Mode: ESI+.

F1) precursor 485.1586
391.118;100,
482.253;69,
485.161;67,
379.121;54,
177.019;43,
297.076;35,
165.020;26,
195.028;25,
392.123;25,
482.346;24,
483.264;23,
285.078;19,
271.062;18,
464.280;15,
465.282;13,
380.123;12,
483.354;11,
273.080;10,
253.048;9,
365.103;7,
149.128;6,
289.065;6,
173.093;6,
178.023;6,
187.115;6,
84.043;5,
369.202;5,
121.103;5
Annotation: Likely formula C29H24O7 ([M+H]+, ion C29H25O7+). Likely class: Diarylheptanoids. Retention time: 6.8 min.
Assigned peaks: 485.161 = C29H25O7+ (precursor); 391.118 = C23H19O6+ (C6H6O lost); 379.121 = C22H19O6+ (C7H6O lost); 365.103 = C21H17O6+ (C8H8O lost); 297.076 = C17H13O5+ (C12H12O2 lost); 285.078 = C16H13O5+; 271.062 = C15H11O5+; 253.048 = C15H9O4+; 195.028 = C9H7O5+; 177.019 = C9H5O4+; 165.020 = C8H5O4+; 121.103 = C9H13+
Structure candidates for C29H24O7 [M+H]+, most likely first: 8% O=C1CC(c2ccc(O)cc2)Oc2c(Cc3cccc(O)c3)c(O)c(Cc3ccccc3O)c(O)c21 (in silico); 6% O=C1c2c(O)c(Cc3ccc(O)cc3)c(O)c(Cc3ccc(O)cc3)c2OC(c2ccccc2)C1O; 86% none of these

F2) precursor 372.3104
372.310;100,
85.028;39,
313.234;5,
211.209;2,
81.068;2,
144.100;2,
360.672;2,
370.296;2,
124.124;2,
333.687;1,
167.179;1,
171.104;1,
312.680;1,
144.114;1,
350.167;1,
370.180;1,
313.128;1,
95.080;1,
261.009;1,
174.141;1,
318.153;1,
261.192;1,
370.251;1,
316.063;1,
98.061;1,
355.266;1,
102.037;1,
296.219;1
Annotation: Ion formula C21H42NO4+; adduct and structure open. Retention time: 7.0 min.
Assigned peaks: 372.310 = C21H42NO4+ (precursor); 85.028 = C4H5O2+; 81.068 = C6H9+

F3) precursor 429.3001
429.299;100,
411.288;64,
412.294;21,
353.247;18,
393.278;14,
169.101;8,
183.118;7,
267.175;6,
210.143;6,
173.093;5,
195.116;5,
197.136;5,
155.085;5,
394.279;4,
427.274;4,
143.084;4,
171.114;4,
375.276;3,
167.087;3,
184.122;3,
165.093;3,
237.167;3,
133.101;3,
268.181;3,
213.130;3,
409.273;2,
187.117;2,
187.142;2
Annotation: Ion formula C27H41O4+; adduct and structure open. Retention time: 7.3 min.
Assigned peaks: 429.299 = C27H41O4+ (precursor); 411.288 = C27H39O3+ (H2O lost); 393.278 = C27H37O2+ (2 H2O lost); 353.247 = C24H33O2+ (C3H8O2 lost); 267.175 = C19H23O+ (C8H18O3 lost); 237.167 = C18H21+ (C9H20O4 lost); 195.116 = C15H15+; 183.118 = C14H15+; 169.101 = C13H13+; 167.087 = C13H11+; 165.093 = C10H13O2+; 155.085 = C12H11+; 133.101 = C10H13+

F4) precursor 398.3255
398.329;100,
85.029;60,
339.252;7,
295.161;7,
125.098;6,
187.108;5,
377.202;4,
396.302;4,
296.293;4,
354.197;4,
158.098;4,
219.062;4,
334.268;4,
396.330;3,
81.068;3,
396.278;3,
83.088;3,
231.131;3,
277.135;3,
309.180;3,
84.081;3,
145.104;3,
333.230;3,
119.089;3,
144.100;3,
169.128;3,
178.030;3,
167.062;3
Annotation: Ion formula C23H44NO4+; adduct and structure open. Likely class: Fatty Acyls. Retention time: 7.4 min.
Assigned peaks: 398.329 = C23H44NO4+ (precursor); 339.252 = C20H35O4+ (C3H9N lost); 296.293 = C19H38NO+ (C4H6O3 lost); 158.098 = C11H12N+; 125.098 = C8H13O+; 85.029 = C4H5O2+; 84.081 = C5H10N+

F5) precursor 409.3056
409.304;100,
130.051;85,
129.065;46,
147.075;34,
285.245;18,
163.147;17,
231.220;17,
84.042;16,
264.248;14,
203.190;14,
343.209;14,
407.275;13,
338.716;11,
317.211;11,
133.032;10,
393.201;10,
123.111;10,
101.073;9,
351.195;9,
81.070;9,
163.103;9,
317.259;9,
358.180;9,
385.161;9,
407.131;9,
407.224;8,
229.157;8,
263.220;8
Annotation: Ion formula C23H41N2O4+; adduct and structure open. Likely class: Carboxylic acids and derivatives. Retention time: 7.7 min.
Assigned peaks: 409.304 = C23H41N2O4+ (precursor); 317.259 = C20H33N2O+ (C3H8O3 lost); 317.211 = C20H29O3+ (C3H12N2O lost); 285.245 = C17H33O3+ (C6H8N2O lost); 263.220 = C14H31O4+ (C9H10N2 lost); 229.157 = C11H21N2O3+ (C12H20O lost); 163.147 = C12H19+; 147.075 = C5H11N2O3+; 130.051 = C5H8NO3+; 129.065 = C5H9N2O2+; 81.070 = C6H9+

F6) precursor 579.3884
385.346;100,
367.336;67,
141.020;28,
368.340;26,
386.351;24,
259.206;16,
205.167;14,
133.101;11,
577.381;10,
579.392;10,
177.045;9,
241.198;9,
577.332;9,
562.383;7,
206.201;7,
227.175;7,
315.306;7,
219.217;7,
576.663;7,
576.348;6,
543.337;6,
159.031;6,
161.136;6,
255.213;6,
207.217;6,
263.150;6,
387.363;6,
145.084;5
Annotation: Ion formula C33H55O8+; adduct and structure open. Likely class: Steroids and steroid derivatives. Retention time: 7.8 min.
Assigned peaks: 579.392 = C33H55O8+ (precursor); 387.363 = C27H47O+ (C6H8O7 lost); 385.346 = C27H45O+ (C6H10O7 lost); 367.336 = C27H43+; 315.306 = C23H39+; 263.150 = C12H23O6+; 259.206 = C18H27O+; 255.213 = C19H27+; 241.198 = C18H25+; 159.031 = C6H7O5+; 141.020 = C6H5O4+; 133.101 = C10H13+

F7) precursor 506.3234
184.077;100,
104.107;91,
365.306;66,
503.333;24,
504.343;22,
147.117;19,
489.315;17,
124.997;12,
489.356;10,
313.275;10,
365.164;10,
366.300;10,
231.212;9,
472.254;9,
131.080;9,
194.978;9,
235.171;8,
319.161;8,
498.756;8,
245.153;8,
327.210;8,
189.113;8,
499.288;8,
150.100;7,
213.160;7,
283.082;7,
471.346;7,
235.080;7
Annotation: Best ion formula, uncertain: C25H49NO7P+. Likely class: Glycerophospholipids. Retention time: 7.9 min.
Assigned peaks: 366.300 = C22H40NO3+ (C3H9O4P lost); 365.306 = C23H41O3+ (C2H8NO4P lost); 327.210 = C18H32O3P+ (C7H17NO4 lost); 313.275 = C19H37O3+ (C6H12NO4P lost); 245.153 = C16H21O2+; 235.171 = C15H23O2+; 231.212 = C17H27+; 189.113 = C9H17O4+; 184.077 = C12H10NO+; 147.117 = C11H15+; 104.107 = C5H14NO+

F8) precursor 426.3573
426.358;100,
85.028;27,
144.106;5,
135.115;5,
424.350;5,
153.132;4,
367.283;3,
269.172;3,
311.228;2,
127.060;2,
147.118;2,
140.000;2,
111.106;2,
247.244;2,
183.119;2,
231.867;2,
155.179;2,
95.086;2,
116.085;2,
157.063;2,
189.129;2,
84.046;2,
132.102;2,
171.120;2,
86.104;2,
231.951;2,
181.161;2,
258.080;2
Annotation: Ion formula C25H48NO4+; adduct and structure open. Likely class: Fatty Acyls. Retention time: 8.2 min.
Assigned peaks: 426.358 = C25H48NO4+ (precursor); 367.283 = C22H39O4+ (C3H9N lost); 247.244 = C18H31+ (C7H17NO4 lost); 189.129 = C13H17O+; 183.119 = C14H15+; 155.179 = C11H23+; 147.118 = C11H15+; 132.102 = C6H14NO2+; 95.086 = C7H11+; 85.028 = C4H5O2+; 84.046 = C4H6NO+

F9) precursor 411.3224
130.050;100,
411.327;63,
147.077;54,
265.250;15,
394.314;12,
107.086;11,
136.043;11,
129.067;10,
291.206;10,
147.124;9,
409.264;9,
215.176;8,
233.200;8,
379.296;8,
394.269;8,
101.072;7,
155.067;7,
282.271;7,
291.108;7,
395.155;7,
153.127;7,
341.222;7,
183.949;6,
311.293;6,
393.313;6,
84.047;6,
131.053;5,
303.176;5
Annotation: Ion formula C23H43N2O4+; adduct and structure open. May be an in-source fragment. Retention time: 8.4 min.
Assigned peaks: 411.327 = C23H43N2O4+ (precursor); 393.313 = C23H41N2O3+ (H2O lost); 379.296 = C22H39N2O3+ (CH4O lost); 311.293 = C20H39O2+ (C3H4N2O2 lost); 233.200 = C15H25N2+ (C8H18O4 lost); 215.176 = C11H23N2O2+ (C12H20O2 lost); 153.127 = C10H17O+; 147.077 = C5H11N2O3+; 130.050 = C5H8NO3+; 129.067 = C5H9N2O2+; 107.086 = C8H11+; 101.072 = C4H9N2O+

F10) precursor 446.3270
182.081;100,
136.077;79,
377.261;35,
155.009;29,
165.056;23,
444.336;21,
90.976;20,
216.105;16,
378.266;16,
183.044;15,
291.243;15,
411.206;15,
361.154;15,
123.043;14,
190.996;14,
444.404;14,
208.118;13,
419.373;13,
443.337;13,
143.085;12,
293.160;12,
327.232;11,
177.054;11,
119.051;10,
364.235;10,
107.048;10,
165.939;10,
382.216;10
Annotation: Ion formula C27H44NO4+; adduct and structure open. Likely class: Carboxylic acids and derivatives. Retention time: 9.3 min.
Assigned peaks: 327.232 = C22H31O2+ (C5H13NO2 lost); 216.105 = C13H14NO2+; 183.044 = C12H7O2+; 182.081 = C9H12NO3+; 177.054 = C10H9O3+; 165.056 = C9H9O3+; 143.085 = C11H11+; 136.077 = C8H10NO+; 123.043 = C7H7O2+; 107.048 = C7H7O+

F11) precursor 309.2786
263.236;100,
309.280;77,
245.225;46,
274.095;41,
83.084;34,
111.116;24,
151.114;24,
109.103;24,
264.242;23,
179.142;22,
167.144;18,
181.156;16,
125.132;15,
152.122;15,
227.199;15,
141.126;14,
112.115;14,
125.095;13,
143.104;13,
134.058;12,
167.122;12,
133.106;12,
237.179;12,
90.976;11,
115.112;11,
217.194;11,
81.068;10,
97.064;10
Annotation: Ion formula C20H37O2+; adduct and structure open. Retention time: 11.7 min.
Assigned peaks: 309.280 = C20H37O2+ (precursor); 263.236 = C18H31O+ (C2H6O lost); 245.225 = C18H29+ (C2H8O2 lost); 227.199 = C14H27O2+ (C6H10 lost); 179.142 = C12H19O+ (C8H18O lost); 167.144 = C11H19O+ (C9H18O lost); 151.114 = C10H15O+ (C10H22O lost); 125.132 = C9H17+ (C11H20O2 lost); 125.095 = C8H13O+ (C12H24O lost); 115.112 = C7H15O+ (C13H22O lost); 111.116 = C8H15+ (C12H22O2 lost); 109.103 = C8H13+; 97.064 = C6H9O+; 83.084 = C6H11+; 81.068 = C6H9+

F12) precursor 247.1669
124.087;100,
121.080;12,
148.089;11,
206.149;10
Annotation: Ion formula C12H19N6+; adduct and structure open. Retention time: 14.1 min.
Assigned peaks: 148.089 = C8H10N3+ (C4H9N3 lost); 124.087 = C6H10N3+ (C6H9N3 lost)

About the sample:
Organism: Mus musculus
Instrument: maXis
Antibiotics: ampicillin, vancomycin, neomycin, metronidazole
Health: NASH, obesity, HCC, ABX
Material: feces
Strain: C57Bl/6
Treatment: high-fat diet
Extract: ethanol-water (9:1)
Method: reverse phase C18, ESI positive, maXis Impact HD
Time: 11 months
Data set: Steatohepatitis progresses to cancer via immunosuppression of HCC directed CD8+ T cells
